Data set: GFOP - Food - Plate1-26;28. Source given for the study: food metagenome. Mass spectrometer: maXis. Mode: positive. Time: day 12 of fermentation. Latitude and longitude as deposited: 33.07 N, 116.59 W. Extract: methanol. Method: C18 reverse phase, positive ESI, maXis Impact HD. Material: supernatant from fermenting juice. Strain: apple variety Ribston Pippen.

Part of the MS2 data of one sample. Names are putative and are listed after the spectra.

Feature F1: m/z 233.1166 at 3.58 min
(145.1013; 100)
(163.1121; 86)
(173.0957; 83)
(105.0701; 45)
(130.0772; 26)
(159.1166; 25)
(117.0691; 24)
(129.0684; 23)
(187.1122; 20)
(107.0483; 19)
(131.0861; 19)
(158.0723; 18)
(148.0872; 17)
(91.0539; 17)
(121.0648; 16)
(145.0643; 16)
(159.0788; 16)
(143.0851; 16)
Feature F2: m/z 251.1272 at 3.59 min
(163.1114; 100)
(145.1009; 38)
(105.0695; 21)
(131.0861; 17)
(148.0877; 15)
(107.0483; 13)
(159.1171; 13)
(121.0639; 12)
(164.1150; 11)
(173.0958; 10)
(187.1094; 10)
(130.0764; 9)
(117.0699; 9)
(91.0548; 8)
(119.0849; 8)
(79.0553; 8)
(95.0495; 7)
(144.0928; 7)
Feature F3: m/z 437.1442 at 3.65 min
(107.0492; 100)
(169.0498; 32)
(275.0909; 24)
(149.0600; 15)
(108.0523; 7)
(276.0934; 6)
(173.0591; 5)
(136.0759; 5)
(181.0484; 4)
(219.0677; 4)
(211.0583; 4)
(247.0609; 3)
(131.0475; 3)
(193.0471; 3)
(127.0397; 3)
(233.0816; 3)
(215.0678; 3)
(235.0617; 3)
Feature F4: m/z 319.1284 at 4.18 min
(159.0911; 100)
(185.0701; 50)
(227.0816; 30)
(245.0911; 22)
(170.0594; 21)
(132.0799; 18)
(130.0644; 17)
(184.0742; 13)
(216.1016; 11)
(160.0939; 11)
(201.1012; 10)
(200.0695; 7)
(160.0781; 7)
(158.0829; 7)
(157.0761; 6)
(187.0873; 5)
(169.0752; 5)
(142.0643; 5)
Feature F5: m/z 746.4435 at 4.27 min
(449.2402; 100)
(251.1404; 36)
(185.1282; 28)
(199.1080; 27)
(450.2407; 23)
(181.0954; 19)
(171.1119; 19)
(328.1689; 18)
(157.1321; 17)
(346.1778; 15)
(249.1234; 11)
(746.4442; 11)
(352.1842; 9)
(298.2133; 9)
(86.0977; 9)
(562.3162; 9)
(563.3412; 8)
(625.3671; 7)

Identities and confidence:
F1 (233.1166): Ion C14H17O3+, likely [M+H]+ of C14H16O3; structure open.
Peaks: 91.0539 = C7H7+ | 105.0701 = C8H9+ | 107.0483 = C7H7O+ | 117.0691 = C9H9+ | 121.0648 = C8H9O+ | 130.0772 = C10H10+• | 131.0861 = C10H11+ | 143.0851 = C11H11+ (C3H6O3 lost) | 145.0643 = C10H9O+ (C4H8O2 lost) | 145.1013 = C11H13+ (C3H4O3 lost) | 148.0872 = C10H12O+• | 158.0723 = C11H10O+• | 159.1166 = C12H15+ (C2H2O3 lost) | 163.1121 = C11H15O+ (C3H2O2 lost) | 173.0957 = C12H13O+ (C2H4O2 lost) | 187.1122 = C13H15O+ (CH2O2 lost)
F2 (251.1272): Ion C14H19O4+, likely [M+H]+ of C14H18O4; structure open.
Peaks: 91.0548 = C7H7+ | 95.0495 = C6H7O+ | 105.0695 = C8H9+ | 107.0483 = C7H7O+ | 117.0699 = C9H9+ | 119.0849 = C9H11+ | 121.0639 = C8H9O+ | 131.0861 = C10H11+ | 145.1009 = C11H13+ | 148.0877 = C10H12O+• | 159.1171 = C12H15+ (C2H4O4 lost) | 163.1114 = C11H15O+ (C3H4O3 lost) | 173.0958 = C12H13O+ (C2H6O3 lost)
F3 (437.1442): C21H24O10, seen as [M+H]+. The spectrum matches Phloridzin, O=C(CCc1ccc(O)cc1)c1c(O)cc(O)cc1OC1OC(CO)C(O)C(O)C1O (MSI level 2). A positional isomer or stereoisomer could give the same spectrum. Belongs to Flavonoids.
Peaks: 107.0492 = C7H7O+ | 127.0397 = C6H7O3+ | 149.0600 = C9H9O2+ | 169.0498 = C8H9O4+ | 173.0591 = C11H9O2+ | 181.0484 = C9H9O4+ | 233.0816 = C13H13O4+ | 247.0609 = C13H11O5+ | 275.0909 = C15H15O5+
F4 (319.1284): Ion C16H19N2O5+, likely [M+H]+ of C16H18N2O5; structure open. Likely class: Carboxylic acids and derivatives. Confidence 0.99.
Structure candidates for C16H18N2O5 [M+H]+, most likely first: CCOC(=O)C(Cc1c[nH]c2ccccc12)NC(=O)CC(=O)O (in silico) (0.19) | none of these (0.81)
Peaks: 130.0644 = C9H8N+ | 132.0799 = C9H10N+ | 142.0643 = C10H8N+ | 157.0761 = C10H9N2+ | 159.0911 = C10H11N2+ | 169.0752 = C11H9N2+ | 170.0594 = C11H8NO+ | 185.0701 = C11H9N2O+ | 187.0873 = C11H11N2O+ | 200.0695 = C12H10NO2+ | 201.1012 = C12H13N2O+ | 216.1016 = C13H14NO2+ | 227.0816 = C13H11N2O2+ (C3H8O3 lost) | 245.0911 = C13H13N2O3+ (C3H6O2 lost)
F5 (746.4435): Not annotated.
